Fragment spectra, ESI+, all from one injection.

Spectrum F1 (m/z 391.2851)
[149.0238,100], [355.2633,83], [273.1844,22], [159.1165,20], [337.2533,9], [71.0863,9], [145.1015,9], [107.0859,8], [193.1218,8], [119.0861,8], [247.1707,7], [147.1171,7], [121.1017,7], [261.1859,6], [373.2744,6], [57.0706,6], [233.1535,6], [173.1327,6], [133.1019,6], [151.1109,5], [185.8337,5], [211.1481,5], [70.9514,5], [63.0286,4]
The ion is C24H39O4+. Class: Steroids and steroid derivatives. Observed at 19.1 min.
Annotated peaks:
m/z 57.0706 C4H9+
m/z 71.0863 C5H11+
m/z 107.0859 C8H11+
m/z 119.0861 C9H11+
m/z 121.1017 C9H13+
m/z 133.1019 C10H13+
m/z 145.1015 C11H13+
m/z 147.1171 C11H15+
m/z 149.0238 C8H5O3+
m/z 173.1327 C13H17+
m/z 211.1481 C16H19+
m/z 233.1535 C15H21O2+
m/z 247.1707 C16H23O2+
m/z 261.1859 C17H25O2+
m/z 337.2533 C24H33O+
m/z 355.2633 C24H35O2+
m/z 373.2744 C24H37O3+

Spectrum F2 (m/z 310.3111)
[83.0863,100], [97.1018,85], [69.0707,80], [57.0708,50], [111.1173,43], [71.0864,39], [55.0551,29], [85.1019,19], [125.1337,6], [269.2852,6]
The ion is C20H40NO+. Observed at 19.2 min.
Annotated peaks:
m/z 55.0551 C4H7+
m/z 57.0708 C4H9+
m/z 69.0707 C5H9+
m/z 71.0864 C5H11+
m/z 83.0863 C6H11+
m/z 85.1019 C6H13+
m/z 97.1018 C7H13+
m/z 111.1173 C8H15+
m/z 125.1337 C9H17+
m/z 269.2852 C18H37O+

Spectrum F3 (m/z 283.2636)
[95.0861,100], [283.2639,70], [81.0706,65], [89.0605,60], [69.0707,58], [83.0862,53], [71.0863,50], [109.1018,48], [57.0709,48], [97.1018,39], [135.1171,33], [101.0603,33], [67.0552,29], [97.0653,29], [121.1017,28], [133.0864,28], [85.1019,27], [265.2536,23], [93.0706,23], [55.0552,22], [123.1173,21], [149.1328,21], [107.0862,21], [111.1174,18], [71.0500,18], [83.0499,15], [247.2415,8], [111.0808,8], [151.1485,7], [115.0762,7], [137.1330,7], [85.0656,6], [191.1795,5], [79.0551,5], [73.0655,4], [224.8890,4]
C18H35O2+; most likely C18H34O2 as [M+H]+. No structure assigned. Observed at 19.2 min.
Annotated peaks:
m/z 55.0552 C4H7+
m/z 57.0709 C4H9+
m/z 67.0552 C5H7+
m/z 69.0707 C5H9+
m/z 71.0500 C4H7O+
m/z 71.0863 C5H11+
m/z 73.0655 C4H9O+
m/z 79.0551 C6H7+
m/z 81.0706 C6H9+
m/z 83.0499 C5H7O+
m/z 83.0862 C6H11+
m/z 85.0656 C5H9O+
m/z 85.1019 C6H13+
m/z 93.0706 C7H9+
m/z 95.0861 C7H11+
m/z 97.0653 C6H9O+
m/z 97.1018 C7H13+
m/z 101.0603 C5H9O2+
m/z 107.0862 C8H11+
m/z 109.1018 C8H13+
m/z 111.0808 C7H11O+
m/z 111.1174 C8H15+
m/z 115.0762 C6H11O2+
m/z 121.1017 C9H13+
m/z 123.1173 C9H15+
m/z 135.1171 C10H15+
m/z 137.1330 C10H17+
m/z 149.1328 C11H17+
m/z 151.1485 C11H19+
m/z 265.2536 C18H33O+
m/z 283.2639 C18H35O2+ precursor

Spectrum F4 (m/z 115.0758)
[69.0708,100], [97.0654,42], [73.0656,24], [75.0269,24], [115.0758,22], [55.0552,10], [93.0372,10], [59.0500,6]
C6H11O2+; most likely C6H10O2 as [M+H]+. No structure assigned. Observed at 19.3 min.
Annotated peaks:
m/z 55.0552 C4H7+
m/z 59.0500 C3H7O+
m/z 69.0708 C5H9+
m/z 73.0656 C4H9O+
m/z 97.0654 C6H9O+
m/z 115.0758 C6H11O2+ precursor
Structure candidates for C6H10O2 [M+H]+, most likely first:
hex-4-enoic acid, CC=CCCC(=O)O (0.07)
4-methyl-4-pentenoic acid, C=C(C)CCC(=O)O (0.05)
Hexane-2,5-dione, CC(=O)CCC(C)=O (0.05)
other (0.83)

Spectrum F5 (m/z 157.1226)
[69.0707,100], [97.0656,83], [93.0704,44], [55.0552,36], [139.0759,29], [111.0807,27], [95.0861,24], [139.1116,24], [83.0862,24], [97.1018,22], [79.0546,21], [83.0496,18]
C9H17O2+; most likely C9H16O2 as [M+H]+. No structure assigned. Class: Lactones. Observed at 19.3 min.
Annotated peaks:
m/z 55.0552 C4H7+
m/z 69.0707 C5H9+
m/z 79.0546 C6H7+
m/z 83.0496 C5H7O+
m/z 83.0862 C6H11+
m/z 93.0704 C7H9+
m/z 95.0861 C7H11+
m/z 97.0656 C6H9O+
m/z 97.1018 C7H13+
m/z 111.0807 C7H11O+
m/z 139.1116 C9H15O+
Structure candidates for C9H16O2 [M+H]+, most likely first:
Hept-trans-2-en-1-yl acetate, CCCCC=CCOC(C)=O (0.04)
hex-2-en-1-yl propanoate, CCCC=CCOC(=O)CC (0.04)
Delta-nonalactone, CCCCC1CCCC(=O)O1 (0.04)
Allyl hexanoate, C=CCOC(=O)CCCCC (0.03)
other (0.85)

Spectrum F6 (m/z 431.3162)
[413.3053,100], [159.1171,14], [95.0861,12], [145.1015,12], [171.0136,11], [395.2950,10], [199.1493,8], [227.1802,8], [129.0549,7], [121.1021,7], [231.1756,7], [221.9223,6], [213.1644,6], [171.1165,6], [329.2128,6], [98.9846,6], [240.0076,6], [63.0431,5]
The ion is C27H43O4+. Class: Steroids and steroid derivatives. Observed at 19.3 min.
Annotated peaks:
m/z 95.0861 C7H11+
m/z 121.1021 C9H13+
m/z 129.0549 C6H9O3+
m/z 145.1015 C11H13+
m/z 159.1171 C12H15+
m/z 199.1493 C15H19+
m/z 213.1644 C16H21+
m/z 227.1802 C17H23+
m/z 231.1756 C16H23O+
m/z 329.2128 C21H29O3+
m/z 395.2950 C27H39O2+
m/z 413.3053 C27H41O3+
Structure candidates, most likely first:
CC(CCCC(CO)C(=O)O)C1CCC2C3C(O)CC4CC(O)CCC4(C)C3CC(O)C12C as [M+H-2H2O]+ (0.16)
CC1=C(CCC(C)CO)OC2CC3C4CCC5CC(O)CCC5(C)C4CC(=O)C3(C)C12 as [M+H]+ (0.06)
CC(CCC(O)C(C)C(=O)O)C1CCC2C3C(O)CC4CC(O)CCC4(C)C3CC(O)C12C as [M+H-2H2O]+ (0.04)
C=CCOC(=O)CCC(C)C1CCC2C3C(O)CC4CC(O)CCC4(C)C3CC(O)C12C as [M+H-H2O]+ (0.04)
other (0.70)

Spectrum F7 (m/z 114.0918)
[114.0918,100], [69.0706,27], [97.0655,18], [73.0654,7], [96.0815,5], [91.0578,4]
The ion is C6H12NO+. Observed at 19.3 min.
Annotated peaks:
m/z 69.0706 C5H9+
m/z 73.0654 C4H9O+
m/z 96.0815 C6H10N+
m/z 97.0655 C6H9O+
m/z 114.0918 C6H12NO+ precursor

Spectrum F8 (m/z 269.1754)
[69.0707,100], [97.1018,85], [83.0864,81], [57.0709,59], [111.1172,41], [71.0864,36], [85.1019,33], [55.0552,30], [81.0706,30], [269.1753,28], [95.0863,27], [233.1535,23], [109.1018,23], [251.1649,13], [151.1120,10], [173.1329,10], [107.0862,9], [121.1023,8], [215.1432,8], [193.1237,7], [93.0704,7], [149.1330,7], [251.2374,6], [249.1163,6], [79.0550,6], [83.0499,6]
The ion is C15H25O4+. Observed at 19.3 min.
Annotated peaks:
m/z 55.0552 C4H7+
m/z 57.0709 C4H9+
m/z 69.0707 C5H9+
m/z 71.0864 C5H11+
m/z 79.0550 C6H7+
m/z 81.0706 C6H9+
m/z 83.0499 C5H7O+
m/z 83.0864 C6H11+
m/z 85.1019 C6H13+
m/z 93.0704 C7H9+
m/z 95.0863 C7H11+
m/z 97.1018 C7H13+
m/z 107.0862 C8H11+
m/z 109.1018 C8H13+
m/z 111.1172 C8H15+
m/z 121.1023 C9H13+
m/z 149.1330 C11H17+
m/z 151.1120 C10H15O+
m/z 173.1329 C13H17+
m/z 193.1237 C12H17O2+
m/z 215.1432 C15H19O+
m/z 233.1535 C15H21O2+
m/z 251.1649 C15H23O3+
m/z 269.1753 C15H25O4+ precursor

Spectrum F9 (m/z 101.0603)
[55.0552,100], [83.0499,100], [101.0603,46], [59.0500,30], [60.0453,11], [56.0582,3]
C5H9O2+; most likely C5H8O2 as [M+H]+. No structure assigned. Class: Lactones. Observed at 19.4 min.
Annotated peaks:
m/z 55.0552 C4H7+
m/z 59.0500 C3H7O+
m/z 83.0499 C5H7O+
m/z 101.0603 C5H9O2+ precursor
Structure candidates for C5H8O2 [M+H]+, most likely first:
Gamma-Valerolactone, CC1CCC(=O)O1 (0.27)
4-ethyloxetan-2-one, CCC1CC(=O)O1 (0.04)
5-valerolactone, O=C1CCCCO1 (0.04)
pent-2-enoic acid, CCC=CC(=O)O (0.04)
other (0.61)

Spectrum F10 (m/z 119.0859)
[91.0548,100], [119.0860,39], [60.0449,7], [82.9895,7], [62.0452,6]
The ion is C9H11+. Observed at 19.4 min.
Annotated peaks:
m/z 91.0548 C7H7+
m/z 119.0860 C9H11+ precursor

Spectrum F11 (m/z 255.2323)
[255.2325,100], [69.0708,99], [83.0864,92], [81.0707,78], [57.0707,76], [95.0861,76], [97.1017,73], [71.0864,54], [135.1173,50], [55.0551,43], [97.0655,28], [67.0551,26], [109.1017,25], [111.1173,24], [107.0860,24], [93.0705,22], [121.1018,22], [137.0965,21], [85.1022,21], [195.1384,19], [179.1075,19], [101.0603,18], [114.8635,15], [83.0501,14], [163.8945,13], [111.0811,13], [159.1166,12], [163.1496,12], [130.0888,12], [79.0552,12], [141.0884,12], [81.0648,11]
The ion is C16H31O2+. Class: Fatty Acyls. Observed at 19.4 min.
Annotated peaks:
m/z 55.0551 C4H7+
m/z 57.0707 C4H9+
m/z 67.0551 C5H7+
m/z 69.0708 C5H9+
m/z 71.0864 C5H11+
m/z 79.0552 C6H7+
m/z 81.0707 C6H9+
m/z 83.0501 C5H7O+
m/z 83.0864 C6H11+
m/z 85.1022 C6H13+
m/z 93.0705 C7H9+
m/z 95.0861 C7H11+
m/z 97.0655 C6H9O+
m/z 97.1017 C7H13+
m/z 101.0603 C5H9O2+
m/z 107.0860 C8H11+
m/z 109.1017 C8H13+
m/z 111.0811 C7H11O+
m/z 111.1173 C8H15+
m/z 121.1018 C9H13+
m/z 135.1173 C10H15+
m/z 137.0965 C9H13O+
m/z 255.2325 C16H31O2+ precursor

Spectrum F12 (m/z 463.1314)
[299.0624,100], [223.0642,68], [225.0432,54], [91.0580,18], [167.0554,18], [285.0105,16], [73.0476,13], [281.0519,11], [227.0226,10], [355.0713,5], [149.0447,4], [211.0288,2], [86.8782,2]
Level 2: C23H25F3N2O5S | [M+H-2H2O]+ | c1(OC(F)(F)F)ccc(N2CC(C)N(S(=O)(=O)c3cccc4c3CC(C(=O)O)C4)C(C)C2)cc1 Isomers are not excluded. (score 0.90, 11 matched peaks). Observed at 19.4 min.
Annotated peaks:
m/z 91.0580 C4H11S+

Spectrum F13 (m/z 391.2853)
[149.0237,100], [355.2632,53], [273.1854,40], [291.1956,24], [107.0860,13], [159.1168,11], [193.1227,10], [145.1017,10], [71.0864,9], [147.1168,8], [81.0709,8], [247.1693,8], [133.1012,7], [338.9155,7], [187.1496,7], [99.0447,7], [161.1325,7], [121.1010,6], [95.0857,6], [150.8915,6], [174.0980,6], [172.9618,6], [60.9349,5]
The ion is C24H39O4+. Class: Steroids and steroid derivatives. Observed at 19.4 min.
Annotated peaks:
m/z 71.0864 C5H11+
m/z 81.0709 C6H9+
m/z 95.0857 C7H11+
m/z 99.0447 C5H7O2+
m/z 107.0860 C8H11+
m/z 121.1010 C9H13+
m/z 133.1012 C10H13+
m/z 145.1017 C11H13+
m/z 147.1168 C11H15+
m/z 149.0237 C8H5O3+
m/z 159.1168 C12H15+
m/z 161.1325 C12H17+
m/z 187.1496 C14H19+
m/z 193.1227 C12H17O2+
m/z 247.1693 C16H23O2+
m/z 273.1854 C18H25O2+
m/z 291.1956 C18H27O3+
m/z 355.2632 C24H35O2+
Structure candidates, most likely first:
7alpha,12alpha-Dihydroxy-5beta-chol-2-en-24-oic Acid, CC(CCC(=O)O)C1CCC2C3C(O)CC4CC=CCC4(C)C3CC(O)C12C as [M+H]+ (0.16)
cholic acid, CC(CCC(=O)O)C1CCC2C3C(O)CC4CC(O)CCC4(C)C3CC(O)C12C as [M+H-H2O]+ (0.07)
CC(C(=O)OCCO)C1CCC2C3C(O)CC4CC(O)CCC4(C)C3CCC12C as [M+H-H2O]+ (0.07)
3alpha,7beta-Dihydroxy-5beta-chol-22-en-24-oic Acid, CC(C=CC(=O)O)C1CCC2C3C(O)CC4CC(O)CCC4(C)C3CCC12C as [M+H]+ (0.06)
other (0.64)

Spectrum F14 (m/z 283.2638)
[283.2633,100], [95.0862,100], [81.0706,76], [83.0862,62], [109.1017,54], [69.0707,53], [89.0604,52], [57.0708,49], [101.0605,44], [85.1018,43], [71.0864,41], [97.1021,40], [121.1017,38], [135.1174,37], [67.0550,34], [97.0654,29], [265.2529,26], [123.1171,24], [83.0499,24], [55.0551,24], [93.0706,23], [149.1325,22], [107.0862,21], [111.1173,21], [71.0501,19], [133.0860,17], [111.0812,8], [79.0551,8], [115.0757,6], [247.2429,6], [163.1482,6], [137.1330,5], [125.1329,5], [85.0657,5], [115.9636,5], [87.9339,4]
C18H35O2+; most likely C18H34O2 as [M+H]+. No structure assigned. Observed at 19.5 min.
Annotated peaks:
m/z 55.0551 C4H7+
m/z 57.0708 C4H9+
m/z 67.0550 C5H7+
m/z 69.0707 C5H9+
m/z 71.0501 C4H7O+
m/z 71.0864 C5H11+
m/z 79.0551 C6H7+
m/z 81.0706 C6H9+
m/z 83.0499 C5H7O+
m/z 83.0862 C6H11+
m/z 85.0657 C5H9O+
m/z 85.1018 C6H13+
m/z 93.0706 C7H9+
m/z 95.0862 C7H11+
m/z 97.0654 C6H9O+
m/z 97.1021 C7H13+
m/z 101.0605 C5H9O2+
m/z 107.0862 C8H11+
m/z 109.1017 C8H13+
m/z 111.0812 C7H11O+
m/z 111.1173 C8H15+
m/z 115.0757 C6H11O2+
m/z 121.1017 C9H13+
m/z 123.1171 C9H15+
m/z 125.1329 C9H17+
m/z 135.1174 C10H15+
m/z 137.1330 C10H17+
m/z 149.1325 C11H17+
m/z 247.2429 C18H31+
m/z 265.2529 C18H33O+
m/z 283.2633 C18H35O2+ precursor

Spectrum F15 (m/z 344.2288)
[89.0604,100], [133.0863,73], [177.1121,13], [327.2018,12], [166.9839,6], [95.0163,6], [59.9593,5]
heptaethylene glycol, OCCOCCOCCOCCOCCOCCOCCO; C14H30O8, [M+NH4]+. No standard was run. Class: Organooxygen compounds. Observed at 19.5 min.
Annotated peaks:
m/z 89.0604 C4H9O2+ from *CCOCCO
m/z 133.0863 C6H13O3+ from *CCOCCOCCO
m/z 177.1121 C8H17O4+ from *CCOCCOCCOCCO
m/z 327.2018 C14H31O8+
Structure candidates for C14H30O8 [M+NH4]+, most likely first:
heptaethylene glycol, OCCOCCOCCOCCOCCOCCOCCO (0.95)
other (0.05)

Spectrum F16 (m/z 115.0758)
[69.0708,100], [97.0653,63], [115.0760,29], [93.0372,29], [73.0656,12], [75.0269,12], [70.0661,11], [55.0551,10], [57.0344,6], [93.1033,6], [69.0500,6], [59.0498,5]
Formula C6H10O2 ([M+H]+), rings plus double bonds: 2. No structure assigned. Observed at 19.6 min.
Annotated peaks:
m/z 55.0551 C4H7+
m/z 57.0344 C3H5O+
m/z 59.0498 C3H7O+
m/z 69.0708 C5H9+
m/z 73.0656 C4H9O+
m/z 97.0653 C6H9O+
m/z 115.0760 C6H11O2+ precursor

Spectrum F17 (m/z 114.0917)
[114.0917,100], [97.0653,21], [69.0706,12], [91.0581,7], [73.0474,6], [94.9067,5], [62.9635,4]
The ion is C6H12NO+. Observed at 19.6 min.
Annotated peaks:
m/z 69.0706 C5H9+
m/z 97.0653 C6H9O+
m/z 114.0917 C6H12NO+ precursor

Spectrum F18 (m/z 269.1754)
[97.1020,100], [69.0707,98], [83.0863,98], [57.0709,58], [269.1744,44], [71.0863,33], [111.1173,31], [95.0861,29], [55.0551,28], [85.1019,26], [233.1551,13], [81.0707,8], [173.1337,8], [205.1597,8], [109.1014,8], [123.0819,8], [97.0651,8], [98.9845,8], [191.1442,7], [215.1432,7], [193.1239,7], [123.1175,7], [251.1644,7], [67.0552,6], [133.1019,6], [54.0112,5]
The ion is C15H25O4+. Observed at 19.6 min.
Annotated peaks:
m/z 55.0551 C4H7+
m/z 57.0709 C4H9+
m/z 67.0552 C5H7+
m/z 69.0707 C5H9+
m/z 71.0863 C5H11+
m/z 81.0707 C6H9+
m/z 83.0863 C6H11+
m/z 85.1019 C6H13+
m/z 95.0861 C7H11+
m/z 97.0651 C6H9O+
m/z 97.1020 C7H13+
m/z 109.1014 C8H13+
m/z 111.1173 C8H15+
m/z 123.0819 C8H11O+
m/z 123.1175 C9H15+
m/z 133.1019 C10H13+
m/z 173.1337 C13H17+
m/z 191.1442 C13H19O+
m/z 193.1239 C12H17O2+
m/z 205.1597 C14H21O+
m/z 215.1432 C15H19O+
m/z 233.1551 C15H21O2+
m/z 251.1644 C15H23O3+
m/z 269.1744 C15H25O4+ precursor

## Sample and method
Species: Mus musculus
MS platform: Q-Exactive
Study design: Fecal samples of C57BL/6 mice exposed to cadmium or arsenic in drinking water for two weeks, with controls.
Medium: drinking water
Method: nanoLC Q-Exactive positive DDA
Material: feces
Time: 2 weeks exposure
Strain: C57BL/6
Data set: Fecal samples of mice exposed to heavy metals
